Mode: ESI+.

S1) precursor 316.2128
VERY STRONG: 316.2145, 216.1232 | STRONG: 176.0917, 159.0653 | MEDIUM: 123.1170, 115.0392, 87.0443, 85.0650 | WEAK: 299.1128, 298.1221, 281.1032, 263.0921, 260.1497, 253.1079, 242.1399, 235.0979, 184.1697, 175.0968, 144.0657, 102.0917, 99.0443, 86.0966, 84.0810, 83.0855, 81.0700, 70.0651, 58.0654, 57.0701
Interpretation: Unassigned. tR 2.6 min.

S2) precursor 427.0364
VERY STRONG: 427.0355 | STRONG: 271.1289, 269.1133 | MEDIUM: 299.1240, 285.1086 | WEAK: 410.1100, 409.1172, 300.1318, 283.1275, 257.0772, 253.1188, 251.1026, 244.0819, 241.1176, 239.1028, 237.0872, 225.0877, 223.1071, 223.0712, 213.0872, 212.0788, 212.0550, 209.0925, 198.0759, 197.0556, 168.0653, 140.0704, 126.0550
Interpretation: No confident match or formula. tR 2.2 min.

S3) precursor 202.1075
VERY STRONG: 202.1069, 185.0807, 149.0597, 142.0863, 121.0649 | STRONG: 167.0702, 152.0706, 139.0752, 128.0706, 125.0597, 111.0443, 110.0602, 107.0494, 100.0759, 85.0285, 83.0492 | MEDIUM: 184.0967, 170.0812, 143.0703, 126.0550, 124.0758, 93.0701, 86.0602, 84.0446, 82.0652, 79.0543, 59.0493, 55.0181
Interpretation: Ion formula C9H16NO4+; adduct and structure open. Confidence 0.97. tR 2.5 min.

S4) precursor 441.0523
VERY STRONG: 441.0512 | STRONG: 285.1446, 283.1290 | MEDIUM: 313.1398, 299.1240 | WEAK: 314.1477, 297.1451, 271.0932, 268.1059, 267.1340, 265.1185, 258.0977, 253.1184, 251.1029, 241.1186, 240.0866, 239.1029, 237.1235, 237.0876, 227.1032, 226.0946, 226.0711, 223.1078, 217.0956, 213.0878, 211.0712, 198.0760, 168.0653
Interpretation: Unassigned. tR 2.9 min.

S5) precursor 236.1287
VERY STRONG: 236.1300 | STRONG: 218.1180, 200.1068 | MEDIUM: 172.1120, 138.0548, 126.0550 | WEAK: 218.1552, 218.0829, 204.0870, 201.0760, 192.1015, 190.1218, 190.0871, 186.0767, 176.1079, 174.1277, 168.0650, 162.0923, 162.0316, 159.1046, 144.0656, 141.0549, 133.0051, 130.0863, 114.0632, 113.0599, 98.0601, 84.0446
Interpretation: Not annotated. tR 2.2 min.

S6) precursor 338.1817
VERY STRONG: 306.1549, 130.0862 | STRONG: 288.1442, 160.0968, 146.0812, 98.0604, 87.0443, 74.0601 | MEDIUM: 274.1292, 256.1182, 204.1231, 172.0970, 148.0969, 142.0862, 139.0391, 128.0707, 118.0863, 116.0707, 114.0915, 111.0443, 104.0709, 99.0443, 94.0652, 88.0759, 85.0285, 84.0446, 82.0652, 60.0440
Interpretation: Ion C14H28NO8+, likely [M+H]+ of C14H27NO8; structure open. Class: Organooxygen compounds. Confidence 0.99. tR 2.1 min.

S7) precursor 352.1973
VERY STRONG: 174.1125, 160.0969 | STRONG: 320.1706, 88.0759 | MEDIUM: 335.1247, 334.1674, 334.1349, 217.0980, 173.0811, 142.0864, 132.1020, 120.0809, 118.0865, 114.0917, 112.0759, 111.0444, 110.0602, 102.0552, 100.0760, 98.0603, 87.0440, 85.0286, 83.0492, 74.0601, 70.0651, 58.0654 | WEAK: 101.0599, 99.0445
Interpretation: Ion C15H30NO8+, likely [M+H]+ of C15H29NO8; structure open. Class: Organooxygen compounds. Confidence 0.97. tR 2.3 min.

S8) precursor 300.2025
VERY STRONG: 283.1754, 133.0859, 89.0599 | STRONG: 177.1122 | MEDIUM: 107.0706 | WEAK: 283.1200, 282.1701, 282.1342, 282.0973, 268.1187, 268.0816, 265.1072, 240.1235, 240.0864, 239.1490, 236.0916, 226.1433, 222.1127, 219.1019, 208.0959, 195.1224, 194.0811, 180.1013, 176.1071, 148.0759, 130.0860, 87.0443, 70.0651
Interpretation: C12H26O7, seen as [M+NH4]+; assigned to Hexaethylene glycol, OCCOCCOCCOCCOCCOCCO. Class: Organooxygen compounds. Confidence 0.94. tR 2.8 min.
Structure candidates for C12H26O7 [M+NH4]+, most likely first: Hexaethylene glycol, OCCOCCOCCOCCOCCOCCO, p=0.94; other, p=0.06

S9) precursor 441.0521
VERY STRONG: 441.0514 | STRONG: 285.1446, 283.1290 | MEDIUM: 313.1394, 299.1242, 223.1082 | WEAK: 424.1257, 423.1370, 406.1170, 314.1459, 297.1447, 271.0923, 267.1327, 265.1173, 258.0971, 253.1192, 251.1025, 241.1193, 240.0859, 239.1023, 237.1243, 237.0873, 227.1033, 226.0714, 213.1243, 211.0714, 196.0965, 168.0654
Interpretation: No confident match or formula. tR 2.5 min.

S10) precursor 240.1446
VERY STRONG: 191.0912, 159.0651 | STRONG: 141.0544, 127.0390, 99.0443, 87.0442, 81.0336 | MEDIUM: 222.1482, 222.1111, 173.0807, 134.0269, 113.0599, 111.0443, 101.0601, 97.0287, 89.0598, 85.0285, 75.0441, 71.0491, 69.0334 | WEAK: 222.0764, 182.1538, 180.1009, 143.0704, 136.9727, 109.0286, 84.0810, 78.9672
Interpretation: Ion C9H22NO6+, likely [M+NH4]+ of C9H18O6; structure open. Confidence 0.95. tR 2.1 min.

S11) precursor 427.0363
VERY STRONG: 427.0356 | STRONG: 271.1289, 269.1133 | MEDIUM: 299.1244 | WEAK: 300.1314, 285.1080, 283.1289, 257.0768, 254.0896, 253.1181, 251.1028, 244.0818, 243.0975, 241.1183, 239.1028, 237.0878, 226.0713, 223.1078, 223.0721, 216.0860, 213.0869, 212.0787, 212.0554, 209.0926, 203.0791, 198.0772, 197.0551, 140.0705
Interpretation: Not annotated. tR 2.1 min.

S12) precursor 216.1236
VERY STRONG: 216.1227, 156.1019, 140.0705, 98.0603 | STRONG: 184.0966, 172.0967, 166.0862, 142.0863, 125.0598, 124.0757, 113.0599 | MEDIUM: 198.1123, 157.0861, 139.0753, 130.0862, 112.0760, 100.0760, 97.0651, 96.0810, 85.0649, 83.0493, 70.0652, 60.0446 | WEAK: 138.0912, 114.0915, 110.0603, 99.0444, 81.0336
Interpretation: Ion formula C10H18NO4+; adduct and structure open. Confidence 1.00. tR 2.3 min.

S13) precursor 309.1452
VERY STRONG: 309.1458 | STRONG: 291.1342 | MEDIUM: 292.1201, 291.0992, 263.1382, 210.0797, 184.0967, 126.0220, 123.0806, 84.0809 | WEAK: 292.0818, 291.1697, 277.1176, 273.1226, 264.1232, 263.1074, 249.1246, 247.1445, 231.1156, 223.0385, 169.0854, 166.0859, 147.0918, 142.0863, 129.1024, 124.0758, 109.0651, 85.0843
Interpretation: Ion formula C15H21N2O5+; adduct and structure open. Confidence 0.99. tR 2.2 min.

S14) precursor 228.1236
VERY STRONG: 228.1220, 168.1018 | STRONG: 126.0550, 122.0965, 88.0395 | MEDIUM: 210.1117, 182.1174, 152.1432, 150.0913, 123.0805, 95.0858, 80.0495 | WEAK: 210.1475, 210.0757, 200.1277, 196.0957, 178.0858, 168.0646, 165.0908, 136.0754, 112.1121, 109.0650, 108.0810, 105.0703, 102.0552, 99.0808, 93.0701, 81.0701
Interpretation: Ion C11H18NO4+, likely [M+H]+ of C11H17NO4; structure open. Class: Carboxylic acids and derivatives. Confidence 0.71. tR 2.2 min.

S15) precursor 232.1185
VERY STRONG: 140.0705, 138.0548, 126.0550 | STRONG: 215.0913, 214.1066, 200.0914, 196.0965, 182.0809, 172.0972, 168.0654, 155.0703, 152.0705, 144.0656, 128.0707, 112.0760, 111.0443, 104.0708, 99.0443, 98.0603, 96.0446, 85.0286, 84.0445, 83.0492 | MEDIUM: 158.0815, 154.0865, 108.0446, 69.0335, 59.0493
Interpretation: Ion formula C10H18NO5+; adduct and structure open. Confidence 1.00. tR 2.2 min.

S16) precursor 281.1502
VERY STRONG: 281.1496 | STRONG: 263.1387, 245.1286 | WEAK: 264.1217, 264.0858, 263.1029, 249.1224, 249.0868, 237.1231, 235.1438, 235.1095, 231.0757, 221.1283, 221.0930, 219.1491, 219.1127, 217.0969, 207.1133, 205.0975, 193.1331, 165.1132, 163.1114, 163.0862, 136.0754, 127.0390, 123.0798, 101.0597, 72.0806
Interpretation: Ion formula C14H21N2O4+; adduct and structure open. Confidence 0.99. tR 2.1 min.
Structure candidates for C14H20N2O4 [M+H]+, most likely first: NCCCC(NC(Cc1ccccc1)C(=O)O)C(=O)O, p=0.16; 2,5-bis(propylamino)terephthalic acid, CCCNc1cc(C(=O)O)c(NCCC)cc1C(=O)O, p=0.09; other, p=0.75

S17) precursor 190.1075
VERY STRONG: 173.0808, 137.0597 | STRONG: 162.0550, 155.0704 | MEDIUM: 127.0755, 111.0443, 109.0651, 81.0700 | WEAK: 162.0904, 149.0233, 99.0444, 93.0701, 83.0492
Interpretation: Ion C8H16NO4+, likely [M+NH4]+ of C8H12O4; structure open. Confidence 0.93. tR 2.8 min.

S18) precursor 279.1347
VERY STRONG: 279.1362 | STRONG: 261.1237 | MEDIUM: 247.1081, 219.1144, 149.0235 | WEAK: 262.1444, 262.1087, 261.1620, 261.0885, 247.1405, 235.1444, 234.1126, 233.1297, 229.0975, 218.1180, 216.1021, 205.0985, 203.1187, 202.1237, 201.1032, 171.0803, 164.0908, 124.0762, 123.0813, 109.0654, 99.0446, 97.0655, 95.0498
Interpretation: Not annotated. tR 2.6 min.

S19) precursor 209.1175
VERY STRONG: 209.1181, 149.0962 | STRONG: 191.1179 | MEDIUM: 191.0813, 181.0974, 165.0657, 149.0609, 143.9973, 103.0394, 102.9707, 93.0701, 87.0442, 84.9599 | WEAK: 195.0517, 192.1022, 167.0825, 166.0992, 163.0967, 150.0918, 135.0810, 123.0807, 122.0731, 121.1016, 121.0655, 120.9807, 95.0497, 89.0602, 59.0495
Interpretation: Ion formula C12H17O3+; adduct and structure open. Confidence 0.97. tR 2.1 min.

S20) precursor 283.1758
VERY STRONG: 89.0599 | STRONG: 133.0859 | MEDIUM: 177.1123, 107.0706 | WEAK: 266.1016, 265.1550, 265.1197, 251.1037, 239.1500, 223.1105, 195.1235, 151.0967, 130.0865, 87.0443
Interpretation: Neutral formula C12H26O7 ([M+H]+); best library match Hexaethylene glycol, SMILES OCCOCCOCCOCCOCCOCCO. (Organic oxygen compounds / Organooxygen compounds). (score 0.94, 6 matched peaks). tR 2.8 min.

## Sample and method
Listed for the study as a whole: environmental samples, Synechococcus
Acquired on: Q Exactive
Study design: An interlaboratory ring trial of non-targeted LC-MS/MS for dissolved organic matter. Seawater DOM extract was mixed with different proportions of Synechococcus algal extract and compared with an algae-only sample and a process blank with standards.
Run details: method: positive mode, Q Exactive, MS2 DDA; material: marine DOM extract only
Data set: DOM LCMS Interlab Ring Trial - Lab 2
